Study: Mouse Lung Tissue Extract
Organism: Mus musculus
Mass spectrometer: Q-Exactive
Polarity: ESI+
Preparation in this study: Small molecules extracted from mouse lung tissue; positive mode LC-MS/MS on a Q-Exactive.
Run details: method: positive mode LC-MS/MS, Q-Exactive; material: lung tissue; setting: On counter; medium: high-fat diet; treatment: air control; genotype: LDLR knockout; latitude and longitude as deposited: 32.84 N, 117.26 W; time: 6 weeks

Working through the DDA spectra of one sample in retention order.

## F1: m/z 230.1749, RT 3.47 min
ms2 = {60.0812: (7, "C3H10N+ (loss of C9H14O3)"), 69.0702: (9, "C5H9+ (loss of C7H15NO3)"), 81.0701: (7, "C6H9+ (loss of C6H15NO3)"), 83.0864: (11, "C6H11+ (loss of C6H13NO3)"), 93.0699: (10, "C7H9+ (loss of C5H15NO3)"), 95.0866: (5, "C7H11+ (loss of C5H13NO3)"), 107.0857: (7, "C8H11+ (loss of C4H13NO3)"), 109.1012: (15, "C8H13+ (loss of C4H11NO3)"), 111.0806: (5, "C7H11O+ (loss of C5H13NO2)"), 121.1028: 5, 127.0325: 19, 127.1134: 5, 149.1326: (27, "C11H17+ (loss of CH7NO3)"), 166.1590: (28, "C11H20N+ (loss of CH2O2 + H2O)"), 167.1432: (8, "C11H19O+ (loss of CH5NO2)"), 171.0570: 18, 177.1297: 5, 184.1728: 7, 186.1059: 10, 195.1389: (7, "C12H19O2+ (loss of H2O + NH3)"), 212.1646: (100, "C12H22NO2+ (loss of H2O)"), 213.1675: 19}
ID: Ion C12H24NO3+, likely [M+H]+ of C12H23NO3; structure open. Likely class: Fatty Acyls.
Chance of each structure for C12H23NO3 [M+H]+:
12-amino-12-oxododecanoic acid, NC(=O)CCCCCCCCCCC(=O)O (in silico): 21%
something else: 79%

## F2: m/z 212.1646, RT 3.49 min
ms2 = {55.0550: (25, "C4H7+ (loss of C8H15NO2)"), 67.0550: (35, "C5H7+ (loss of C7H15NO2)"), 69.0701: (49, "C5H9+ (loss of C7H13NO2)"), 81.0701: (56, "C6H9+ (loss of C6H13NO2)"), 83.0856: (64, "C6H11+ (loss of C6H11NO2)"), 88.0756: (48, "C4H10NO+ (loss of C8H12O)"), 91.0549: (21, "C7H7+ (loss of C5H15NO2)"), 93.0698: (52, "C7H9+ (loss of C5H13NO2)"), 95.0856: (46, "C7H11+ (loss of C5H11NO2)"), 97.0657: (28, "C6H9O+ (loss of C6H13NO)"), 97.1016: (17, "C7H13+ (loss of C5H9NO2)"), 107.0856: (43, "C8H11+ (loss of C4H11NO2)"), 109.1013: (38, "C8H13+ (loss of C4H9NO2)"), 111.0816: (24, "C7H11O+ (loss of C5H11NO)"), 121.1027: 44, 123.1181: (21, "C9H15+ (loss of C3H7NO2)"), 149.1323: (74, "C11H17+ (loss of CH5NO2)"), 159.1189: 32, 166.1591: (79, "C11H20N+ (loss of CH2O2)"), 167.1454: 26, 177.1301: 22, 212.1644: (100, "C12H22NO2+ (precursor)")}
ID: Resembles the [M+H-H2O]+ spectrum of Dodecanedioic acid (O=C(O)CCCCCCCCCCC(=O)O, m/z 213.1485); the precursor differs by +HN -O. That gives C12H22NO2+. Suggests O replaced by NH (such as acid to amide). The link is tentative. Possibly an in-source product of F1.

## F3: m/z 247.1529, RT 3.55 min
ms2 = {55.0547: (15, "C4H7+ (loss of C8H16O5)"), 69.0702: (21, "C5H9+ (loss of C7H14O5)"), 73.0656: (10, "C4H9O+ (loss of C8H14O4)"), 83.0492: (16, "C5H7O+ (loss of C7H16O4)"), 95.0865: (11, "C7H11+ (loss of C5H12O5)"), 97.0650: (22, "C6H9O+ (loss of C6H14O4)"), 101.0607: (12, "C5H9O2+ (loss of C7H14O3)"), 107.0866: (10, "C8H11+ (loss of C4H12O5)"), 109.1023: (12, "C8H13+ (loss of C4H10O5)"), 111.0441: (100, "C6H7O2+ (loss of C6H16O3)"), 112.0485: 11, 115.0754: (94, "C6H11O2+ (loss of C6H12O3)"), 124.0871: 46, 129.0547: (73, "C6H9O3+ (loss of C6H14O2)"), 135.1169: (30, "C10H15+ (loss of C2H8O5)"), 143.0704: (51, "C7H11O3+ (loss of C5H12O2)"), 147.0669: 13, 153.1272: (32, "C10H17O+ (loss of C2H6O4)"), 161.0808: (72, "C7H13O4+ (loss of C5H10O)"), 215.1274: (15, "C11H19O4+ (loss of CH4O)"), 229.1467: 13, 231.1410: 36}
ID: Ion C12H23O5+, likely [M+H]+ of C12H22O5; structure open.

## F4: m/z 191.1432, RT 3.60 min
ms2 = {71.0494: 4, 95.0492: (7, "C6H7O+ (loss of C7H12)"), 95.0855: (8, "C7H11+ (loss of C6H8O)"), 97.0648: 4, 105.0700: (5, "C8H9+ (loss of C5H10O)"), 105.9629: 5, 107.0857: (12, "C8H11+ (loss of C5H8O)"), 109.0650: (5, "C7H9O+ (loss of C6H10)"), 109.1013: 4, 116.9662: 4, 121.1013: (8, "C9H13+ (loss of C4H6O)"), 131.0856: (5, "C10H11+ (loss of C3H8O)"), 133.0652: 3, 133.1013: (10, "C10H13+ (loss of C3H6O)"), 135.0806: (100, "C9H11O+ (loss of C4H8)"), 136.0841: 11, 139.9822: 4, 147.1168: (5, "C11H15+ (loss of C2H4O)"), 149.1325: (4, "C11H17+ (loss of C2H2O)"), 167.9771: 7, 173.1326: (14, "C13H17+ (loss of H2O)"), 191.1433: (35, "C13H19O+ (precursor)")}
ID: Composition C13H19O+; not identified further.
Chance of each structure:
4-(2,6,6-trimethylcyclohex-2-en-1-ylidene)but-3-en-2-one, CC(=O)C=C=C1C(C)=CCCC1(C)C as [M+H]+: 13%
hydroxy-beta-ionone, CC(=O)C=CC1=C(C)CC(O)CC1(C)C as [M+H-H2O]+: 6%
something else: 81%

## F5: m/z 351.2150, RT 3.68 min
ms2 = {67.0546: (14, "C5H7+"), 69.0703: (16, "C5H9+"), 71.0857: (15, "C5H11+"), 79.0543: (18, "C6H7+"), 81.0699: (25, "C6H9+"), 91.0543: (14, "C7H7+"), 93.0698: (18, "C7H9+"), 95.0500: (17, "C6H7O+"), 95.0855: (17, "C7H11+"), 99.0815: (16, "C6H11O+"), 101.0597: (54, "C5H9O2+"), 105.0700: (16, "C8H9+"), 107.0490: (13, "C7H7O+"), 109.1013: (100, "C8H13+"), 119.0859: (17, "C9H11+"), 121.0649: (27, "C8H9O+"), 131.0871: 12, 151.1118: (25, "C10H15O+"), 177.1280: (16, "C12H17O+ (loss of C8H14O4)"), 191.1461: 12, 203.1461: 12, 333.2041: (14, "C20H29O4+ (loss of H2O)")}
ID: Composition C20H31O5+; not identified further.

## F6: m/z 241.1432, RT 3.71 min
ms2 = {59.0498: (5, "C3H7O+ (loss of C10H14O3)"), 67.0549: (5, "C5H7+ (loss of C8H14O4)"), 69.0707: (16, "C5H9+ (loss of C8H12O4)"), 81.0708: (11, "C6H9+ (loss of C7H12O4)"), 85.0654: (5, "C5H9O+ (loss of C8H12O3)"), 95.0863: (15, "C7H11+ (loss of C6H10O4)"), 105.0707: (6, "C8H9+ (loss of C5H12O4)"), 107.0865: (5, "C8H11+ (loss of C5H10O4)"), 109.1012: (100, "C8H13+ (loss of C5H8O4)"), 110.1057: 11, 111.1175: (6, "C8H15+ (loss of C5H6O4)"), 115.0399: (9, "C5H7O3+ (loss of C8H14O)"), 119.0864: (10, "C9H11+ (loss of C4H10O4)"), 121.1025: 9, 123.1169: (28, "C9H15+ (loss of C4H6O4)"), 127.1132: 11, 139.1135: 11, 147.0805: (26, "C10H11O+ (loss of C3H10O3)"), 167.0721: 11, 223.1328: (41, "C13H19O3+ (loss of H2O)"), 224.1386: 6, 241.1468: 26}
ID: Ion C13H21O4+, likely [M+H]+ of C13H20O4; structure open.

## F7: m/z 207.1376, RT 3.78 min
ms2 = {69.0700: (26, "C5H9+ (loss of C8H10O2)"), 81.0702: (23, "C6H9+ (loss of C7H10O2)"), 84.9597: 54, 93.0708: (22, "C7H9+ (loss of C6H10O2)"), 95.0492: (28, "C6H7O+ (loss of C7H12O)"), 107.0854: (38, "C8H11+ (loss of C5H8O2)"), 109.0649: (100, "C7H9O+ (loss of C6H10O)"), 109.1012: (24, "C8H13+ (loss of C5H6O2)"), 111.0804: (90, "C7H11O+ (loss of C6H8O)"), 119.0856: (35, "C9H11+ (loss of C4H8O2)"), 121.1012: (29, "C9H13+ (loss of C4H6O2)"), 123.0820: 21, 123.1170: (28, "C9H15+ (loss of C4H4O2)"), 133.1031: 26, 147.1168: (68, "C11H15+ (loss of C2H4O2)"), 149.0601: (25, "C9H9O2+ (loss of C4H10)"), 149.0962: (39, "C10H13O+ (loss of C3H6O)"), 151.0757: (26, "C9H11O2+ (loss of C4H8)"), 165.1274: (84, "C11H17O+ (loss of C2H2O)"), 171.1167: (34, "C13H15+ (loss of 2 H2O)"), 189.1276: (60, "C13H17O+ (loss of H2O)"), 207.1378: (74, "C13H19O2+ (precursor)")}
ID: Composition C13H19O2+; not identified further.

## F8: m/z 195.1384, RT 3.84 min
ms2 = {67.0545: (44, "C5H7+ (loss of C7H12O2)"), 69.0702: (26, "C5H9+ (loss of C7H10O2)"), 79.0551: (30, "C6H7+ (loss of C6H12O2)"), 81.0335: (32, "C5H5O+ (loss of C7H14O)"), 81.0700: (64, "C6H9+ (loss of C6H10O2)"), 91.0541: (34, "C7H7+ (loss of C5H12O2)"), 93.0699: (59, "C7H9+ (loss of C5H10O2)"), 95.0857: (43, "C7H11+ (loss of C5H8O2)"), 107.0856: (29, "C8H11+ (loss of C4H8O2)"), 109.1013: (100, "C8H13+ (loss of C4H6O2)"), 113.9637: 28, 117.0712: (20, "C9H9+ (loss of C3H10O2)"), 119.0856: (37, "C9H11+ (loss of C3H8O2)"), 121.1014: (69, "C9H13+ (loss of C3H6O2)"), 127.1132: 24, 131.0871: 19, 131.9762: 19, 133.1013: (39, "C10H13+ (loss of C2H6O2)"), 135.0443: 33, 135.1169: (36, "C10H15+ (loss of C2H4O2)"), 162.0571: 45, 163.0584: 29}
ID: Composition C12H19O2+; not identified further.

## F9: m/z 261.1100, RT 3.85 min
ms2 = {57.0705: (6, "C4H9+"), 95.0501: (17, "C6H7O+ (loss of C7H11NaO3)"), 95.0862: (15, "C7H11+ (loss of C6H7NaO4)"), 107.0863: (7, "C8H11+ (loss of C5H7NaO4)"), 109.1012: (100, "C8H13+ (loss of C5H5NaO4)"), 110.1053: 13, 116.0537: 6, 119.0865: (13, "C9H11+ (loss of C4H7NaO4)"), 123.1184: 23, 127.1119: (70, "C8H15O+ (loss of C5H3NaO3)"), 128.1161: 8, 133.1027: 15, 137.0978: 22, 161.0977: 6, 169.1021: (6, "C13H13+ (loss of H5NaO4)"), 173.1197: 24, 179.1066: (51, "C11H15O2+ (loss of C2H3NaO2)"), 180.1111: 6, 197.1178: (70, "C11H17O3+ (loss of C2HNaO)"), 198.1231: 10, 225.1518: 20, 261.1093: (97, "C13H18NaO4+ (precursor)")}
ID: Ion C13H18NaO4+, likely [M+Na]+ of C13H18O4; structure open. Likely class: Benzene and substituted derivatives. Another ion of the same compound would help confirm this.

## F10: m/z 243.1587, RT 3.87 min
ms2 = {67.0550: 4, 81.0708: 4, 93.0707: 4, 95.0501: (7, "C6H7O+ (loss of C7H16O3)"), 95.0855: (9, "C7H11+ (loss of C6H12O4)"), 107.0866: (5, "C8H11+ (loss of C5H12O4)"), 109.1012: (100, "C8H13+ (loss of C5H10O4)"), 110.1059: 9, 119.0860: (6, "C9H11+ (loss of C4H12O4)"), 123.1169: (16, "C9H15+ (loss of C4H8O4)"), 127.1118: (52, "C8H15O+ (loss of C5H8O3)"), 133.1029: 4, 137.0964: (13, "C9H13O+ (loss of C4H10O3)"), 155.1071: (6, "C9H15O2+ (loss of C4H8O2)"), 161.0962: (7, "C11H13O+ (loss of C2H10O3)"), 163.1505: 5, 173.1174: (16, "C9H17O3+ (loss of C4H6O)"), 179.1065: (23, "C11H15O2+ (loss of C2H8O2)"), 180.1123: 4, 180.1773: 6, 197.1174: (12, "C11H17O3+ (loss of C2H6O)"), 226.1801: 28}
ID: Ion C13H23O4+, likely [M+H]+ of C13H22O4; structure open.
Chance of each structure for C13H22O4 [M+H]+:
CCOC(=O)CC12OC(CCC1C)C(C)(C)O2: 5%
ethyl 3-methyl-2-(6-oxoheptyl)oxirane-2-carboxylate, CCOC(=O)C1(CCCCCC(C)=O)OC1C: 3%
something else: 92%

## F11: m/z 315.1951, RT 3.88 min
ms2 = {67.0550: (5, "C5H7+"), 81.0706: (7, "C6H9+"), 85.0285: (33, "C4H5O2+"), 93.0708: (6, "C7H9+"), 95.0863: (6, "C7H11+"), 107.0866: (5, "C8H11+"), 109.1024: (6, "C8H13+"), 119.0869: 7, 131.0871: 7, 145.1013: (28, "C11H13+ (loss of C9H14O3)"), 157.1033: 6, 195.1173: (9, "C15H15+ (loss of C5H12O3)"), 209.1353: 5, 211.1511: 5, 251.1792: (15, "C19H23+ (loss of CH2O2 + H2O)"), 255.1127: 9, 269.1893: (11, "C19H25O+ (loss of CH2O2)"), 297.1238: 9, 297.1844: (29, "C20H25O2+ (loss of H2O)"), 298.1876: 8, 299.2040: 6, 315.1948: (100, "C20H27O3+ (precursor)")}
ID: Composition C20H27O3+; not identified further.

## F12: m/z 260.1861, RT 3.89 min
ms2 = {81.0703: (6, "C6H9+ (loss of C7H17NO4)"), 95.0501: (6, "C6H7O+ (loss of C7H19NO3)"), 95.0862: (12, "C7H11+ (loss of C6H15NO4)"), 105.0705: (13, "C8H9+ (loss of C5H17NO4)"), 109.0656: (11, "C7H9O+ (loss of C6H17NO3)"), 109.1012: (100, "C8H13+ (loss of C5H13NO4)"), 110.1052: 6, 123.1182: 26, 127.1118: (87, "C8H15O+ (loss of C5H11NO3)"), 133.1021: (10, "C10H13+ (loss of C3H13NO4)"), 137.0975: 23, 161.0967: (9, "C11H13O+ (loss of C2H13NO3)"), 171.1191: 8, 172.9545: 6, 173.1194: (37, "C12H15N+•"), 179.1065: (91, "C11H15O2+ (loss of C2H11NO2)"), 180.1124: 8, 183.1400: 6, 187.1138: 8, 197.1176: (74, "C11H17O3+ (loss of C2H9NO)"), 201.1666: 6, 225.1509: 19}
ID: Composition C13H26NO4+; not identified further.

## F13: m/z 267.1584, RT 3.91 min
ms2 = {67.0549: (12, "C5H7+"), 69.0705: (24, "C5H9+ (loss of C10H14O4)"), 81.0707: (25, "C6H9+ (loss of C9H14O4)"), 85.0657: (24, "C5H9O+ (loss of C10H14O3)"), 95.0864: (28, "C7H11+ (loss of C8H12O4)"), 98.9851: 26, 105.0700: (43, "C8H9+ (loss of C7H14O4)"), 109.1011: (100, "C8H13+ (loss of C7H10O4)"), 119.0868: (29, "C9H11+ (loss of C6H12O4)"), 123.1177: (12, "C9H15+ (loss of C6H8O4)"), 133.1018: (17, "C10H13+ (loss of C5H10O4)"), 137.0976: 23, 140.9948: 68, 147.0825: 43, 161.1325: (48, "C12H17+ (loss of C3H6O4)"), 165.1295: 32, 168.9896: 67, 171.1185: 13, 189.1273: (63, "C13H17O+ (loss of C2H6O3)"), 221.1568: 12, 231.1414: 30, 267.1620: (23, "C15H23O4+ (precursor)")}
ID: Composition C15H23O4+; not identified further.

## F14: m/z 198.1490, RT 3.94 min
ms2 = {55.9350: 3, 69.0706: (6, "C5H9+ (loss of C6H11NO2)"), 74.0966: (57, "C4H12N+ (loss of C7H8O2)"), 81.0706: 3, 83.0862: (7, "C6H11+ (loss of C5H9NO2)"), 95.0863: (6, "C7H11+ (loss of C4H9NO2)"), 100.0755: (23, "C5H10NO+ (loss of C6H10O)"), 106.9928: 3, 107.0866: (7, "C8H11+ (loss of C3H9NO2)"), 109.1017: (5, "C8H13+ (loss of C3H7NO2)"), 125.0029: 16, 128.9524: 15, 135.1184: 7, 135.9468: 3, 146.9615: 11, 153.9577: 7, 158.0038: 5, 158.9626: 6, 163.1136: 6, 176.9827: 3, 181.1222: (100, "C11H17O2+ (loss of NH3)"), 182.1259: 18}
ID: Composition C11H20NO2+; not identified further.

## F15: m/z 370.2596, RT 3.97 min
ms2 = {69.0707: (22, "C5H9+"), 81.0700: (42, "C6H9+"), 91.0550: (23, "C7H7+"), 93.0708: (28, "C7H9+"), 95.0497: (23, "C6H7O+"), 95.0864: (36, "C7H11+"), 109.1023: (23, "C8H13+"), 117.0710: (22, "C9H9+"), 131.0872: 26, 133.1025: 21, 143.0871: 22, 151.1132: 22, 169.1033: 22, 186.1495: (68, "C10H20NO2+ (loss of C10H16O3)"), 201.1313: 25, 215.1455: 27, 229.1988: 21, 245.1933: 27, 281.1888: (57, "C20H25O+ (loss of H11NO4)"), 299.1994: (100, "C20H27O2+ (loss of H9NO3)"), 300.2081: (32, "C20H28O2+•"), 317.2110: (49, "C20H29O3+ (loss of 2 H2O + NH3)")}
ID: Composition C20H36NO5+; not identified further.

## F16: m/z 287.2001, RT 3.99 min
ms2 = {69.0706: (26, "C5H9+"), 81.0708: (25, "C6H9+"), 85.0291: (11, "C4H5O2+"), 90.9774: 27, 93.0706: (14, "C7H9+ (loss of C12H18O2)"), 95.0498: (10, "C6H7O+ (loss of C13H20O)"), 95.0865: (35, "C7H11+ (loss of C12H16O2)"), 107.0865: (24, "C8H11+ (loss of C11H16O2)"), 109.0659: (11, "C7H9O+ (loss of C12H18O)"), 109.1022: (29, "C8H13+ (loss of C11H14O2)"), 113.0968: (14, "C7H13O+ (loss of C12H14O)"), 121.1013: (44, "C9H13+ (loss of C10H14O2)"), 131.0868: (14, "C10H11+ (loss of C9H16O2)"), 133.0651: (100, "C9H9O+ (loss of C10H18O)"), 133.1024: (13, "C10H13+ (loss of C9H14O2)"), 135.0813: (10, "C9H11O+ (loss of C10H16O)"), 137.0981: 13, 145.1026: 22, 149.0979: 10, 157.1024: (13, "C12H13+ (loss of C7H14O2)"), 163.1136: 13, 203.1433: (46, "C14H19O+ (loss of C5H8O)")}
ID: Composition C19H27O2+; not identified further.

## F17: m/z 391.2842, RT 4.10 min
ms2 = {57.0704: (11, "C4H9+"), 71.0858: (16, "C5H11+"), 81.0701: (6, "C6H9+"), 95.0855: (6, "C7H11+"), 105.0699: (10, "C8H9+"), 131.0855: (5, "C10H11+"), 133.1013: (10, "C10H13+"), 145.1010: (6, "C11H13+"), 147.1167: (5, "C11H15+"), 149.0234: (100, "C8H5O3+"), 150.0267: 10, 159.1168: (22, "C12H15+"), 161.1324: (6, "C12H17+"), 167.0338: (11, "C8H7O4+"), 173.1325: (5, "C13H17+"), 199.1485: (6, "C15H19+ (loss of C9H20O4)"), 213.1635: (4, "C16H21+ (loss of C8H18O4)"), 337.2520: (9, "C24H33O+ (loss of 3 H2O)"), 355.2628: (43, "C24H35O2+ (loss of 2 H2O)"), 356.2664: 14, 373.2738: (20, "C24H37O3+ (loss of H2O)"), 374.2768: 7}
ID: Composition C24H39O4+; not identified further. Likely class: Steroids and steroid derivatives.

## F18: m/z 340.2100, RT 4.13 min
ms2 = {60.0818: (6, "C3H10N+"), 69.0707: 3, 81.0707: 2, 85.0294: (43, "C4H5O2+"), 86.0325: 2, 91.0555: (5, "C7H7+"), 93.0706: 3, 95.0867: (8, "C7H11+"), 105.0712: 5, 107.0867: (5, "C8H11+"), 109.0658: 2, 119.0868: 4, 131.0872: 3, 133.1028: 2, 135.1182: 4, 145.1033: 2, 161.1344: 2, 163.1133: 2, 181.1254: 100, 182.1288: 16, 323.2047: 2}
ID: Lipid: CAR 11:3;O (C18H29NO5, [M+H]+).

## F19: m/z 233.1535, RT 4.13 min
ms2 = {67.0549: (9, "C5H7+ (loss of C10H14O2)"), 69.0701: (19, "C5H9+ (loss of C10H12O2)"), 81.0336: (29, "C5H5O+ (loss of C10H16O)"), 81.0701: (16, "C6H9+ (loss of C9H12O2)"), 93.0707: (14, "C7H9+ (loss of C8H12O2)"), 95.0492: (35, "C6H7O+ (loss of C9H14O)"), 95.0865: (11, "C7H11+ (loss of C8H10O2)"), 107.0868: (10, "C8H11+ (loss of C7H10O2)"), 119.0867: (11, "C9H11+ (loss of C6H10O2)"), 121.0651: (16, "C8H9O+ (loss of C7H12O)"), 121.1025: 12, 131.0872: 9, 133.1015: (16, "C10H13+ (loss of C5H8O2)"), 135.0820: 8, 145.1028: 10, 151.1117: (21, "C10H15O+ (loss of C5H6O)"), 163.0753: (52, "C10H11O2+ (loss of C5H10)"), 177.0910: (21, "C11H13O2+ (loss of C4H8)"), 179.1086: 9, 191.1455: 8, 215.1468: 12, 233.1534: (100, "C15H21O2+ (precursor)")}
ID: Composition C15H21O2+; not identified further.

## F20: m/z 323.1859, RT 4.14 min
ms2 = {71.0500: (12, "C4H7O+"), 81.0707: (8, "C6H9+"), 83.0500: (11, "C5H7O+"), 93.0709: (9, "C7H9+"), 95.0855: (34, "C7H11+"), 99.0440: (100, "C5H7O2+"), 107.0868: (9, "C8H11+"), 109.0649: (26, "C7H9O+"), 109.1013: (18, "C8H13+"), 111.0817: 10, 121.1016: (19, "C9H13+"), 123.1175: (13, "C9H15+"), 125.0615: 12, 137.0612: 10, 151.1137: 12, 163.1140: 11, 169.1247: 18, 205.1257: 10, 207.1411: 15, 245.1569: 12, 263.1672: 10, 287.1646: (14, "C18H23O3+ (loss of 2 H2O)")}
ID: Composition C18H27O5+; not identified further.
